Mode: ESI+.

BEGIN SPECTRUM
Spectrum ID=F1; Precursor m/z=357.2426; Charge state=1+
{81.0699, 100} (C6H9+)
{131.0854, 76} (C10H11+)
{91.0542, 71} (C7H7+)
{117.0697, 70} (C9H9+)
{119.0855, 66} (C9H11+)
{95.0854, 65} (C7H11+)
{93.0699, 64} (C7H9+)
{105.0698, 58} (C8H9+)
{107.0854, 54} (C8H11+)
{143.0854, 50} (C11H11+)
{145.1011, 50} (C11H13+)
{169.1011, 49} (C13H13+)
{109.0648, 48} (C7H9O+)
{357.2415, 47} (precursor)
{157.1010, 47} (C12H13+)
{79.0544, 44} (C6H7+)
{121.1011, 44} (C9H13+)
{133.1010, 44} (C10H13+)
{311.2215, 42}
{183.1166, 40} (C14H15+)
{129.0697, 40} (C10H9+)
{159.1171, 40} (C12H15+)
{181.1010, 39} (C14H13+)
{109.1011, 34} (C8H13+)
{135.0804, 34} (C9H11O+)
{99.0440, 34} (C5H7O2+)
{293.2091, 34}
{114.0912, 34}
END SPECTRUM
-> Composition C23H33O3+; not identified further. RT 10.9 min.

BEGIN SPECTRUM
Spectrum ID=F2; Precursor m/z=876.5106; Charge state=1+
{213.1116, 100} (C11H17O4+)
{195.1013, 97} (C11H15O3+)
{177.0910, 74} (C11H13O2+)
{85.0648, 49} (C5H9O+)
{149.0961, 48} (C10H13O+)
{161.0960, 45} (C11H13O+)
{823.4641, 44} (C47H67O12+)
{133.1011, 44} (C10H13+)
{139.0753, 41} (C8H11O2+)
{805.4487, 41} (C47H65O11+)
{257.1534, 36} (C17H21O2+)
{167.1066, 32} (C10H15O2+)
{145.1010, 31} (C11H13+)
{121.0645, 31} (C8H9O+)
{93.0699, 30} (C7H9+)
{105.0698, 30} (C8H9+)
{191.1068, 29} (C12H15O2+)
{165.0911, 28} (C10H13O2+)
{95.0855, 28} (C7H11+)
{107.0853, 27} (C8H11+)
{275.1636, 26} (C17H23O3+)
{787.4406, 24} (C47H63O10+)
{119.0855, 24} (C9H11+)
{131.0855, 24} (C10H11+)
{439.2870, 24} (C31H37NO+•)
{109.0649, 23} (C7H9O+)
{121.1009, 23} (C9H13+)
{81.0699, 22} (C6H9+)
END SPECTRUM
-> Composition C47H74NO14+; not identified further. RT 10.9 min.

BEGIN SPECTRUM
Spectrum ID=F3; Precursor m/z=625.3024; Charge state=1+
{625.3023, 100} (precursor)
{581.3129, 29} (C35H41N4O4+)
{465.2287, 18}
{552.2726, 16}
{579.3008, 11}
{331.1298, 9} (C17H19N2O5+)
{421.2385, 9}
{551.2620, 8}
{508.2831, 8}
{175.0156, 5}
{387.1920, 5} (C21H27N2O5+)
{119.0857, 5} (C9H11+)
{493.2579, 3}
{81.0699, 2} (C6H9+)
{565.2865, 2}
{147.1172, 2} (C11H15+)
{476.2596, 2} (C33H34NO2+)
{107.0857, 2} (C8H11+)
{109.1012, 2} (C8H13+)
{91.0546, 2} (C7H7+)
{537.2484, 1} (C32H33N4O4+)
{475.4464, 1}
{191.7873, 1}
{190.1684, 1}
{288.8078, 1}
END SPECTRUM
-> Ion C36H41N4O6+, likely [M+H]+ of C36H40N4O6; structure open. Likely class: Tetrapyrroles and derivatives. RT 11.0 min.
Possible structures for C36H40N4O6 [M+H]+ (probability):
- C=Cc1c(C)c2cc3nc(c(CC(=O)OC)c4nc(cc5[nH]c(cc1[nH]2)c(C)c5CC)C(C)=C4C(=O)O)C(CCC(=O)OC)C3C, p=0.22
- not listed, p=0.78

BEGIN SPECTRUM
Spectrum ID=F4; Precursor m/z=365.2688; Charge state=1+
{333.2421, 100} (C21H33O3+)
{149.0961, 29} (C10H13O+)
{249.1845, 20} (C16H25O2+)
{121.1010, 11} (C9H13+)
{181.1230, 10} (C11H17O2+)
{163.1118, 8} (C11H15O+)
{301.2166, 7} (C20H29O2+)
{81.0700, 6} (C6H9+)
{107.0852, 6} (C8H11+)
{153.1269, 5} (C10H17O+)
{93.0699, 5} (C7H9+)
{109.1012, 5} (C8H13+)
{133.1007, 5} (C10H13+)
{147.1171, 5} (C11H15+)
{151.1115, 4} (C10H15O+)
{137.0961, 4} (C9H13O+)
{135.1169, 4} (C10H15+)
{365.2689, 4} (precursor)
{95.0855, 4}
{177.1274, 4}
{119.0851, 4}
{105.0695, 3}
END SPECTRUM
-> Composition C22H37O4+; not identified further. RT 11.1 min.

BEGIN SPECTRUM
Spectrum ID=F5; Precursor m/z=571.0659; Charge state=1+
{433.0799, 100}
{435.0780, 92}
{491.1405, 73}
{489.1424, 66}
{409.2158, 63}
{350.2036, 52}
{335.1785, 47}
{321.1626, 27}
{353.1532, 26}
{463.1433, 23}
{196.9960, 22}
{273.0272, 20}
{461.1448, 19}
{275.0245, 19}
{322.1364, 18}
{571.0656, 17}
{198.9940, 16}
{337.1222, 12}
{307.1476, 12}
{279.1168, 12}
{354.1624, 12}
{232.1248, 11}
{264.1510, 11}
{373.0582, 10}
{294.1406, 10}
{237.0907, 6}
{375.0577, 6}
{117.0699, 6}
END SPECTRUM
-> No confident match or formula. RT 11.2 min.

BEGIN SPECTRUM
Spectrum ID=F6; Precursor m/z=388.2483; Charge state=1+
{388.2481, 100} (precursor)
{110.0600, 48} (C6H8NO+)
{79.0544, 25} (C6H7+)
{81.0700, 25} (C6H9+)
{91.0542, 23} (C7H7+)
{93.0698, 23} (C7H9+)
{105.0699, 20} (C8H9+)
{109.0522, 20} (C6H7NO+•)
{138.0913, 17} (C8H12NO+)
{117.0699, 16} (C9H9+)
{132.0806, 15} (C9H10N+)
{131.0854, 14} (C10H11+)
{80.0496, 14} (C5H6N+)
{106.0652, 13} (C7H8N+)
{107.0730, 13} (C7H9N+•)
{119.0854, 12} (C9H11+)
{120.0809, 12} (C8H10N+)
{193.1102, 11} (C11H15NO2+•)
{94.0651, 11} (C6H8N+)
{145.1011, 11} (C11H13+)
{95.0855, 10} (C7H11+)
{107.0852, 10} (C8H11+)
{129.0699, 10} (C10H9+)
{143.0853, 9} (C11H11+)
{150.0914, 9} (C9H12NO+)
{370.2372, 9} (C23H32NO3+)
{118.0652, 9} (C8H8N+)
{133.1007, 8} (C10H13+)
END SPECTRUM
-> Composition C23H34NO4+; not identified further. RT 11.3 min.

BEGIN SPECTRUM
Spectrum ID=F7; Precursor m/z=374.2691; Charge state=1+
{374.2691, 100} (precursor)
{94.0652, 25} (C6H8N+)
{79.0544, 24} (C6H7+)
{91.0542, 22} (C7H7+)
{131.0854, 21} (C10H11+)
{356.2588, 20} (C23H34NO2+)
{93.0699, 20} (C7H9+)
{84.0809, 19} (C5H10N+)
{105.0697, 16} (C8H9+)
{81.0700, 16} (C6H9+)
{107.0856, 14} (C8H11+)
{117.0698, 9} (C9H9+)
{96.0808, 8} (C6H10N+)
{124.1120, 8} (C8H14N+)
{112.0757, 8} (C6H10NO+)
{119.0854, 8} (C9H11+)
{145.1010, 8} (C11H13+)
{95.0855, 8} (C7H11+)
{121.1010, 7} (C9H13+)
{159.1167, 7} (C12H15+)
{134.0965, 7} (C9H12N+)
{133.1010, 7} (C10H13+)
{122.0960, 5} (C8H12N+)
{129.0703, 5} (C10H9+)
{236.1628, 5}
{136.1124, 5} (C9H14N+)
{135.0802, 5} (C9H11O+)
{147.0807, 5} (C10H11O+)
END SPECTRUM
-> Ion C23H36NO3+, likely [M+H]+ of C23H35NO3; structure open. RT 11.3 min.

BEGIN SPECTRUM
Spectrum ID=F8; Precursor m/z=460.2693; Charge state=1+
{460.2686, 100} (precursor)
{414.2647, 43} (C25H36NO4+)
{110.0601, 43} (C6H8NO+)
{79.0543, 32} (C6H7+)
{93.0697, 31} (C7H9+)
{105.0697, 29} (C8H9+)
{91.0540, 26} (C7H7+)
{81.0700, 25} (C6H9+)
{117.0696, 23} (C9H9+)
{131.0852, 22} (C10H11+)
{120.0807, 20} (C8H10N+)
{145.1010, 17} (C11H13+)
{80.0496, 16} (C5H6N+)
{94.0652, 15} (C6H8N+)
{107.0856, 14} (C8H11+)
{143.0855, 14} (C11H11+)
{129.0697, 14} (C10H9+)
{95.0856, 13} (C7H11+)
{119.0854, 13} (C9H11+)
{138.0916, 13} (C8H12NO+)
{133.1009, 13} (C10H13+)
{106.0655, 12} (C7H8N+)
{132.0808, 8} (C9H10N+)
{121.1010, 8} (C9H13+)
{85.0648, 8} (C5H9O+)
{135.1163, 7} (C10H15+)
{118.0652, 7} (C8H8N+)
{172.1120, 7} (C12H14N+)
END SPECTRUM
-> Composition C26H38NO6+; not identified further. RT 11.4 min.

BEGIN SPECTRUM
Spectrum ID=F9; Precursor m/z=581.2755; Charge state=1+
{549.2495, 100} (C33H33N4O4+)
{581.2755, 95} (precursor)
{476.2188, 12} (C27H30N3O5+)
{477.2714, 10}
{521.2523, 6}
{503.2444, 5} (C32H31N4O2+)
END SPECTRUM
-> Ion C34H37N4O5+, likely [M+H]+ of C34H36N4O5; structure open. Likely class: Tetrapyrroles and derivatives. RT 11.5 min.
Possible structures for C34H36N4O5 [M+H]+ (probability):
- C=CC1=C(C)c2cc3nc(c4c5[nH]c(cc6[nH]c(cc1n2)C(C)C6CC)c(C)c5C(=O)OC4=O)C(CCC(=O)OC)C3C, p=0.33
- not listed, p=0.67

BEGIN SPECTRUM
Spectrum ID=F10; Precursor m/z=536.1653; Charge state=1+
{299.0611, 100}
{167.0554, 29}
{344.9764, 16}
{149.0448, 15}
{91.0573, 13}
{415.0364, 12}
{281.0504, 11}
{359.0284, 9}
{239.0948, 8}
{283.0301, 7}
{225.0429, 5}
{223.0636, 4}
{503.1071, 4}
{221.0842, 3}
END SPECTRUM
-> No confident match or formula. RT 12.1 min.

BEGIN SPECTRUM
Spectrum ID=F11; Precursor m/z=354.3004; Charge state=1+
{212.1646, 100} (C12H22NO2+)
{168.1746, 74} (C11H22N+)
{354.2997, 42} (precursor)
{180.1385, 20} (C11H18NO+)
{95.0856, 17} (C7H11+)
{81.0700, 14} (C6H9+)
{109.1011, 9} (C8H13+)
{88.0756, 9} (C4H10NO+)
{84.0443, 5} (C4H6NO+)
{82.0651, 4} (C5H8N+)
{103.0753, 4} (C5H11O2+)
{336.2899, 4}
{212.1444, 3}
{162.1271, 3}
{121.1014, 3}
END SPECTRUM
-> Composition C21H40NO3+; not identified further. RT 12.2 min.

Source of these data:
Source given for the study: environmental samples
Acquired on: Q Exactive
Run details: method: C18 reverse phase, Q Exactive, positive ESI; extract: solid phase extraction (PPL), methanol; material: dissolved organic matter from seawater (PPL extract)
Dataset: Lab ETNP 2017 and 2018
